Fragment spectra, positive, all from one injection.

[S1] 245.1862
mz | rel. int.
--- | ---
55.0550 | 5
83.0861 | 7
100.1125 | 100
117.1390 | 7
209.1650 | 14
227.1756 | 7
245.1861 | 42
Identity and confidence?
Ion C12H25N2O3+, likely [M+H]+ of C12H24N2O3; structure open. RT = 70 s.
Assigned peaks: 55.0550: C4H7+ | 83.0861: C6H11+ | 100.1125: C6H14N+ | 117.1390: C6H17N2+ | 209.1650: C12H21N2O+ (2 H2O lost) | 227.1756: C12H23N2O2+ (H2O lost) | 245.1861: C12H25N2O3+ (precursor)
Ranked candidates for C12H24N2O3 [M+H]+: 6-(6-aminohexylamino)-6-oxohexanoic acid, NCCCCCCNC(=O)CCCCC(=O)O (in silico): 0.22 | other: 0.78

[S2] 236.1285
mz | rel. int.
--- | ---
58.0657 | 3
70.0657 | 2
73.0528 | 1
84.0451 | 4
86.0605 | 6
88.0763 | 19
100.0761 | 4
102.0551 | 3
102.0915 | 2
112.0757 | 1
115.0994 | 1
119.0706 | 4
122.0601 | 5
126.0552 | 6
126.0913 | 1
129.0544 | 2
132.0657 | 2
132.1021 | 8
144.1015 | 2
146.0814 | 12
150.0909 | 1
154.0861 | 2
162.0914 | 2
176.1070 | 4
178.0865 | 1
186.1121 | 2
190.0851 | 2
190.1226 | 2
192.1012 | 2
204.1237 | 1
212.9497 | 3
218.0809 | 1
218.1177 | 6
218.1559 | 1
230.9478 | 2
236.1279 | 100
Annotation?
Composition C13H18NO3+; not identified further. RT = 56 s.
Assigned peaks: 58.0657: C3H8N+ | 70.0657: C4H8N+ | 84.0451: C4H6NO+ | 86.0605: C4H8NO+ | 88.0763: C4H10NO+ | 100.0761: C5H10NO+ | 102.0551: C4H8NO2+ | 102.0915: C5H12NO+ | 112.0757: C6H10NO+ | 119.0706: C5H11O3+ | 122.0601: C7H8NO+ | 126.0552: C6H8NO2+ | 126.0913: C7H12NO+ | 129.0544: C6H9O3+ | 132.0657: C5H10NO3+ | 132.1021: C6H14NO2+ | 144.1015: C7H14NO2+ (C6H4O lost) | 146.0814: C6H12NO3+ (C7H6 lost) | 150.0909: C9H12NO+ (C4H6O2 lost) | 154.0861: C8H12NO2+ (C5H6O lost) | 162.0914: C10H12NO+ (C3H6O2 lost) | 176.1070: C11H14NO+ (C2H4O2 lost) | 178.0865: C10H12NO2+ (C3H6O lost) | 190.1226: C12H16NO+ (CH2O2 lost) | 218.1177: C13H16NO2+ (H2O lost) | 236.1279: C13H18NO3+ (precursor)

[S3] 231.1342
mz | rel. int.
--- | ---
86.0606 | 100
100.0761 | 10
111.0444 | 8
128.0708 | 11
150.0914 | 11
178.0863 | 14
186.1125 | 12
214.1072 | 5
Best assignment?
Composition C10H19N2O4+; not identified further. RT = 77 s.
Assigned peaks: 86.0606: C4H8NO+ | 100.0761: C5H10NO+ | 111.0444: C6H7O2+ | 128.0708: C6H10NO2+ | 150.0914: C9H12NO+ (CH7NO3 lost) | 178.0863: C10H12NO2+ (2 H2O + NH3 lost) | 186.1125: C9H16NO3+ (CH3NO lost) | 214.1072: C10H16NO4+ (NH3 lost)

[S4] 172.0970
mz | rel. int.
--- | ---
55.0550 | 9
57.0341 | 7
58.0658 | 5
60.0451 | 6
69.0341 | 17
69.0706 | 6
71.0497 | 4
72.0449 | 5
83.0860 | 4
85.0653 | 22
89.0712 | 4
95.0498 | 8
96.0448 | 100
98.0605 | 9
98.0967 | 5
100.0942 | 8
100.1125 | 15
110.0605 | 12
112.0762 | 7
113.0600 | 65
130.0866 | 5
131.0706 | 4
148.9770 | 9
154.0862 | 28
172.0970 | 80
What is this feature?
Composition C8H14NO3+; not identified further. RT = 64 s.
Assigned peaks: 55.0550: C4H7+ | 57.0341: C3H5O+ | 58.0658: C3H8N+ | 60.0451: C2H6NO+ | 69.0341: C4H5O+ | 69.0706: C5H9+ | 71.0497: C4H7O+ | 72.0449: C3H6NO+ | 83.0860: C6H11+ (C2H3NO3 lost) | 85.0653: C5H9O+ (C3H5NO2 lost) | 95.0498: C6H7O+ (C2H7NO2 lost) | 96.0448: C5H6NO+ (C3H8O2 lost) | 98.0605: C5H8NO+ (C3H6O2 lost) | 98.0967: C6H12N+ (C2H2O3 lost) | 100.1125: C6H14N+ (C2O3 lost) | 110.0605: C6H8NO+ (C2H6O2 lost) | 112.0762: C6H10NO+ (C2H4O2 lost) | 113.0600: C6H9O2+ (C2H5NO lost) | 130.0866: C6H12NO2+ (C2H2O lost) | 131.0706: C6H11O3+ (C2H3N lost) | 154.0862: C8H12NO2+ (H2O lost) | 172.0970: C8H14NO3+ (precursor)

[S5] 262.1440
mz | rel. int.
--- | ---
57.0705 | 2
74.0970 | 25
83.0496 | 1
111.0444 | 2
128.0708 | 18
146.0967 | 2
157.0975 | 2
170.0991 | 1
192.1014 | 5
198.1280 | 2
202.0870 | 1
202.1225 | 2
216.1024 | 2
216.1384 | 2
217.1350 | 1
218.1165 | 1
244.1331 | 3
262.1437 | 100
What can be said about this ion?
Composition C15H20NO3+; not identified further. RT = 60 s.
Assigned peaks: 57.0705: C4H9+ | 74.0970: C4H12N+ | 83.0496: C5H7O+ | 111.0444: C6H7O2+ | 128.0708: C6H10NO2+ | 146.0967: C10H12N+ | 198.1280: C14H16N+ (CH2O2 + H2O lost) | 202.0870: C12H12NO2+ (C3H8O lost) | 202.1225: C13H16NO+ (C2H4O2 lost) | 216.1024: C13H14NO2+ (C2H6O lost) | 216.1384: C14H18NO+ (CH2O2 lost) | 244.1331: C15H18NO2+ (H2O lost) | 262.1437: C15H20NO3+ (precursor)

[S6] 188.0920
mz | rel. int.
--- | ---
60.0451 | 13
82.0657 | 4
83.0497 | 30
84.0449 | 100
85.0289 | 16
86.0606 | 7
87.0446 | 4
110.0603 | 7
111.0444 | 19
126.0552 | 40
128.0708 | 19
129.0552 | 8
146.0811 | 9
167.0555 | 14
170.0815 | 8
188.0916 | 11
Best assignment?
Composition C8H14NO4+; not identified further. RT = 58 s.
Assigned peaks: 60.0451: C2H6NO+ | 82.0657: C5H8N+ | 83.0497: C5H7O+ | 84.0449: C4H6NO+ | 85.0289: C4H5O2+ | 86.0606: C4H8NO+ | 87.0446: C4H7O2+ | 110.0603: C6H8NO+ (C2H6O3 lost) | 111.0444: C6H7O2+ (C2H7NO2 lost) | 126.0552: C6H8NO2+ (C2H6O2 lost) | 128.0708: C6H10NO2+ (C2H4O2 lost) | 129.0552: C6H9O3+ (C2H5NO lost) | 146.0811: C6H12NO3+ (C2H2O lost) | 170.0815: C8H12NO3+ (H2O lost) | 188.0916: C8H14NO4+ (precursor)

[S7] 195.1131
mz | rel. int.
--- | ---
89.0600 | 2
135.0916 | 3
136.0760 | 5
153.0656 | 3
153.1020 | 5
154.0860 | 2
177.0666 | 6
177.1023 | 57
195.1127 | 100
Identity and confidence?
Composition C10H15N2O2+; not identified further. RT = 52 s.
Assigned peaks: 135.0916: C8H11N2+ (C2H4O2 lost) | 136.0760: C8H10NO+ (C2H5NO lost) | 153.0656: C7H9N2O2+ (C3H6 lost) | 153.1020: C8H13N2O+ (C2H2O lost) | 154.0860: C8H12NO2+ (C2H3N lost) | 177.1023: C10H13N2O+ (H2O lost) | 195.1127: C10H15N2O2+ (precursor)
Ranked candidates for C10H14N2O2 [M+H]+: Laccarin, CC(O)=C1C(O)=NC2C1=NCCC2C: 0.11 | other: 0.89

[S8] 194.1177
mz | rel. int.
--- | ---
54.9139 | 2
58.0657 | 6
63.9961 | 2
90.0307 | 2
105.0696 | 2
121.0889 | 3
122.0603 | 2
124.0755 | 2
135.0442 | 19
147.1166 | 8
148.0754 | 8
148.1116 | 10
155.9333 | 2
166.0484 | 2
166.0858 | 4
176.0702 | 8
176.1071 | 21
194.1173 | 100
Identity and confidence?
Composition C11H16NO2+; not identified further. RT = 74 s.
Assigned peaks: 58.0657: C3H8N+ | 105.0696: C8H9+ (C3H7NO2 lost) | 121.0889: C8H11N+• | 122.0603: C7H8NO+ (C4H8O lost) | 124.0755: C7H10NO+ (C4H6O lost) | 135.0442: C8H7O2+ (C3H9N lost) | 148.0754: C9H10NO+ (C2H6O lost) | 148.1116: C10H14N+ (CH2O2 lost) | 176.1071: C11H14NO+ (H2O lost) | 194.1173: C11H16NO2+ (precursor)

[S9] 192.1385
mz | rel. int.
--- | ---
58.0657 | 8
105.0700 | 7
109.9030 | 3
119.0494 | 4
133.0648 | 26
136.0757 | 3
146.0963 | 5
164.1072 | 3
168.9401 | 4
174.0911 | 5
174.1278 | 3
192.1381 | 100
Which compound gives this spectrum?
Composition C12H18NO+; not identified further. RT = 66 s.
Assigned peaks: 58.0657: C3H8N+ | 105.0700: C8H9+ (C4H9NO lost) | 119.0494: C8H7O+ (C4H11N lost) | 133.0648: C9H9O+ (C3H9N lost) | 136.0757: C8H10NO+ (C4H8 lost) | 146.0963: C10H12N+ (C2H6O lost) | 164.1072: C10H14NO+ (C2H4 lost) | 174.1278: C12H16N+ (H2O lost) | 192.1381: C12H18NO+ (precursor)
Ranked candidates for C12H18NO [M]+: trimethyl-[2-(4-methylphenyl)-2-oxoethyl]azanium, Cc1ccc(C(=O)C[N+](C)(C)C)cc1: 0.25 | other: 0.75

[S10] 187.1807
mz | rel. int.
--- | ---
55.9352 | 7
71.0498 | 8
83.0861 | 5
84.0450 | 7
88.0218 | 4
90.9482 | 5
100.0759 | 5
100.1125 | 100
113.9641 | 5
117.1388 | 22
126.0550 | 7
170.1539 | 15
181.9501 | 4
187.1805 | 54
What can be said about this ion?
Ion C10H23N2O+, likely [M+H]+ of C10H22N2O; structure open. RT = 75 s.
Assigned peaks: 71.0498: C4H7O+ | 83.0861: C6H11+ | 84.0450: C4H6NO+ | 100.0759: C5H10NO+ (C5H13N lost) | 100.1125: C6H14N+ (C4H9NO lost) | 117.1388: C6H17N2+ (C4H6O lost) | 170.1539: C10H20NO+ (NH3 lost) | 187.1805: C10H23N2O+ (precursor)
Ranked candidates for C10H22N2O [M+H]+: N-(6-aminohexyl)butanamide, CCCC(=O)NCCCCCCN (in silico): 0.17 | other: 0.83

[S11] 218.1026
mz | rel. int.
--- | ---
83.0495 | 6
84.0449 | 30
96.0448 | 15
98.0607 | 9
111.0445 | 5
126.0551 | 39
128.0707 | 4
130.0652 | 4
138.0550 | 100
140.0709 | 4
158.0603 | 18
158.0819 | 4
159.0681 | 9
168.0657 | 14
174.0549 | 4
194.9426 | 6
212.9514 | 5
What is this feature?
Composition C9H16NO5+; not identified further. RT = 61 s.
Assigned peaks: 83.0495: C5H7O+ | 84.0449: C4H6NO+ | 96.0448: C5H6NO+ | 98.0607: C5H8NO+ | 111.0445: C6H7O2+ | 126.0551: C6H8NO2+ (C3H8O3 lost) | 128.0707: C6H10NO2+ (C3H6O3 lost) | 138.0550: C7H8NO2+ (C2H8O3 lost) | 140.0709: C7H10NO2+ (C2H6O3 lost) | 158.0819: C7H12NO3+ (C2H4O2 lost) | 168.0657: C8H10NO3+ (CH6O2 lost)
Ranked candidates: COC1C(O)C(CO)OC(O)C1NC(C)=O as [M+H-H2O]+: 0.07 | COCC1OC(O)C(NC(C)=O)C(O)C1O as [M+H-H2O]+: 0.05 | COC1C(CO)OC(O)C(NC(C)=O)C1O as [M+H-H2O]+: 0.04 | COC1C2COC(O2)C(NC(C)=O)C1O as [M+H]+: 0.03 | other: 0.81

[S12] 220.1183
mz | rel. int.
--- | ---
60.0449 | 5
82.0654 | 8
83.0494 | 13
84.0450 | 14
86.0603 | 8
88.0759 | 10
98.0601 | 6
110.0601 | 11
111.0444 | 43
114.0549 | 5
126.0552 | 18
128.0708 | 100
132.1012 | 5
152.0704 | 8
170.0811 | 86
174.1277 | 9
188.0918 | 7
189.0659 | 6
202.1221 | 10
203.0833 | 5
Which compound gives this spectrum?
Ion C9H18NO5+, likely [M+H]+ of C9H17NO5; structure open. RT = 71 s.
Assigned peaks: 60.0449: C2H6NO+ | 82.0654: C5H8N+ | 83.0494: C5H7O+ | 84.0450: C4H6NO+ | 86.0603: C4H8NO+ | 88.0759: C4H10NO+ | 98.0601: C5H8NO+ | 110.0601: C6H8NO+ | 111.0444: C6H7O2+ | 114.0549: C5H8NO2+ | 126.0552: C6H8NO2+ (C3H10O3 lost) | 128.0708: C6H10NO2+ (C3H8O3 lost) | 152.0704: C8H10NO2+ (CH8O3 lost) | 170.0811: C8H12NO3+ (CH6O2 lost) | 188.0918: C8H14NO4+ (CH4O lost)

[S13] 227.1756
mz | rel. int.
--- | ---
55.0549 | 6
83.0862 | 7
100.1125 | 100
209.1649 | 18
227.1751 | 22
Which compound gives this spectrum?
Composition C12H23N2O2+; not identified further. RT = 72 s.
Assigned peaks: 55.0549: C4H7+ | 83.0862: C6H11+ | 100.1125: C6H14N+ | 209.1649: C12H21N2O+ (H2O lost) | 227.1751: C12H23N2O2+ (precursor)

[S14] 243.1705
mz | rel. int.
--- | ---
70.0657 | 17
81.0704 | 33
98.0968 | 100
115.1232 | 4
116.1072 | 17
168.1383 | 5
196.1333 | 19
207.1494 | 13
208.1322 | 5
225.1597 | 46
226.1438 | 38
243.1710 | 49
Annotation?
Composition C12H23N2O3+; not identified further. RT = 61 s.
Assigned peaks: 70.0657: C4H8N+ | 81.0704: C6H9+ | 98.0968: C6H12N+ | 115.1232: C6H15N2+ | 116.1072: C6H14NO+ | 168.1383: C10H18NO+ (C2H5NO2 lost) | 196.1333: C11H18NO2+ (CH5NO lost) | 207.1494: C12H19N2O+ (2 H2O lost) | 225.1597: C12H21N2O2+ (H2O lost) | 226.1438: C12H20NO3+ (NH3 lost) | 243.1710: C12H23N2O3+ (precursor)

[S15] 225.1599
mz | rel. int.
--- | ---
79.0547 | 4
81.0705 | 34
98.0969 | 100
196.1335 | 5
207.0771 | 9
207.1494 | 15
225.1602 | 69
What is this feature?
Ion formula probably C12H21N2O2+. Co-elutes with S14, which gives this ion as a fragment: possibly formed in the source. RT = 61 s.
Assigned peaks: 79.0547: C6H7+ | 81.0705: C6H9+ | 98.0969: C6H12N+ | 196.1335: C11H18NO2+ (CH3N lost) | 207.1494: C12H19N2O+ (H2O lost) | 225.1602: C12H21N2O2+ (precursor)

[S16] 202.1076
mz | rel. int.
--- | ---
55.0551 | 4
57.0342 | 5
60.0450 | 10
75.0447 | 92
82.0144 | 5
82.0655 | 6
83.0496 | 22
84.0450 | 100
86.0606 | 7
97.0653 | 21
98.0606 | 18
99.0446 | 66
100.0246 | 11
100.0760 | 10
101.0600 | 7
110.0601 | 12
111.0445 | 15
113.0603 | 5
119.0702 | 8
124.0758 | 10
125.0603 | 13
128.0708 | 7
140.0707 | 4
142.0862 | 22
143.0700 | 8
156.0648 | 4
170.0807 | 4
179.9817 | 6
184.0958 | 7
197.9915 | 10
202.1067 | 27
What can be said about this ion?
Composition C9H16NO4+; not identified further. RT = 69 s.
Assigned peaks: 55.0551: C4H7+ | 57.0342: C3H5O+ | 60.0450: C2H6NO+ | 75.0447: C3H7O2+ | 82.0655: C5H8N+ | 83.0496: C5H7O+ | 84.0450: C4H6NO+ | 86.0606: C4H8NO+ | 97.0653: C6H9O+ | 98.0606: C5H8NO+ | 99.0446: C5H7O2+ | 100.0760: C5H10NO+ | 101.0600: C5H9O2+ | 110.0601: C6H8NO+ (C3H8O3 lost) | 111.0445: C6H7O2+ (C3H9NO2 lost) | 113.0603: C6H9O2+ (C3H7NO2 lost) | 119.0702: C5H11O3+ (C4H5NO lost) | 124.0758: C7H10NO+ (C2H6O3 lost) | 125.0603: C7H9O2+ (C2H7NO2 lost) | 128.0708: C6H10NO2+ (C3H6O2 lost) | 140.0707: C7H10NO2+ (C2H6O2 lost) | 142.0862: C7H12NO2+ (C2H4O2 lost) | 143.0700: C7H11O3+ (C2H5NO lost) | 202.1067: C9H16NO4+ (precursor)

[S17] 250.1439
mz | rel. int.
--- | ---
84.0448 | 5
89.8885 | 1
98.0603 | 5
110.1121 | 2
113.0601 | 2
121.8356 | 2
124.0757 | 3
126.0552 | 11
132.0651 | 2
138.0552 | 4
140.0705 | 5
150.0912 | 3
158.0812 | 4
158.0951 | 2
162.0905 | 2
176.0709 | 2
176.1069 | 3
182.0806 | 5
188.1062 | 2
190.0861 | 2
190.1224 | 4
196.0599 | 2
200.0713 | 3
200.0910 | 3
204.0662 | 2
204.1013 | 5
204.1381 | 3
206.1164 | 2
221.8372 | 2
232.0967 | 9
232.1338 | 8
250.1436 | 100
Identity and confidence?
Composition C14H20NO3+; not identified further. RT = 76 s.
Assigned peaks: 84.0448: C4H6NO+ | 98.0603: C5H8NO+ | 113.0601: C6H9O2+ | 124.0757: C7H10NO+ | 126.0552: C6H8NO2+ | 132.0651: C5H10NO3+ | 138.0552: C7H8NO2+ | 140.0705: C7H10NO2+ | 150.0912: C9H12NO+ | 158.0812: C7H12NO3+ (C7H8 lost) | 176.0709: C10H10NO2+ (C4H10O lost) | 176.1069: C11H14NO+ (C3H6O2 lost) | 190.0861: C11H12NO2+ (C3H8O lost) | 190.1224: C12H16NO+ (C2H4O2 lost) | 204.1381: C13H18NO+ (CH2O2 lost) | 232.1338: C14H18NO2+ (H2O lost) | 250.1436: C14H20NO3+ (precursor)

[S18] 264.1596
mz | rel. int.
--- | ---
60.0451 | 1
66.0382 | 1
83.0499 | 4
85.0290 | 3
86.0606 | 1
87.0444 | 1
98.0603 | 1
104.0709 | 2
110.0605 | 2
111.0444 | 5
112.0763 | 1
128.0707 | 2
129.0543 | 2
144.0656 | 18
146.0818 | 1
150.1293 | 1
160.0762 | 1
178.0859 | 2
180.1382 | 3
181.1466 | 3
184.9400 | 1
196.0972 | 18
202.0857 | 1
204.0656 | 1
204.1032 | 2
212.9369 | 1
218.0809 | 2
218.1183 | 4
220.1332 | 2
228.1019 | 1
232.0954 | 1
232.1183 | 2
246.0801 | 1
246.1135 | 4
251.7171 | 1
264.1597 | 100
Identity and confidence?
Composition C15H22NO3+; not identified further. RT = 66 s.
Assigned peaks: 60.0451: C2H6NO+ | 83.0499: C5H7O+ | 85.0290: C4H5O2+ | 86.0606: C4H8NO+ | 87.0444: C4H7O2+ | 98.0603: C5H8NO+ | 104.0709: C4H10NO2+ | 110.0605: C6H8NO+ | 111.0444: C6H7O2+ | 112.0763: C6H10NO+ | 128.0707: C6H10NO2+ | 129.0543: C6H9O3+ | 144.0656: C6H10NO3+ | 146.0818: C6H12NO3+ | 160.0762: C10H10NO+ | 178.0859: C10H12NO2+ (C5H10O lost) | 180.1382: C11H18NO+ (C4H4O2 lost) | 196.0972: C10H14NO3+ (C5H8 lost) | 204.1032: C12H14NO2+ (C3H8O lost) | 218.1183: C13H16NO2+ (C2H6O lost) | 220.1332: C13H18NO2+ (C2H4O lost) | 264.1597: C15H22NO3+ (precursor)

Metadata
Source given for the study: environmental samples
Instrument: Q Exactive HF
Preparation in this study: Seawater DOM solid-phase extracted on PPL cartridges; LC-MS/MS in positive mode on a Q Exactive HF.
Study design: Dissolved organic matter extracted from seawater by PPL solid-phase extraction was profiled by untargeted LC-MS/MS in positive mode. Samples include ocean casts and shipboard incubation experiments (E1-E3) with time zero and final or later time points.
Method: LC-MS/MS positive mode, Q Exactive HF
Extract: PPL solid-phase extraction
Setting: incubation experiment E2
Material: seawater dissolved organic matter
Study: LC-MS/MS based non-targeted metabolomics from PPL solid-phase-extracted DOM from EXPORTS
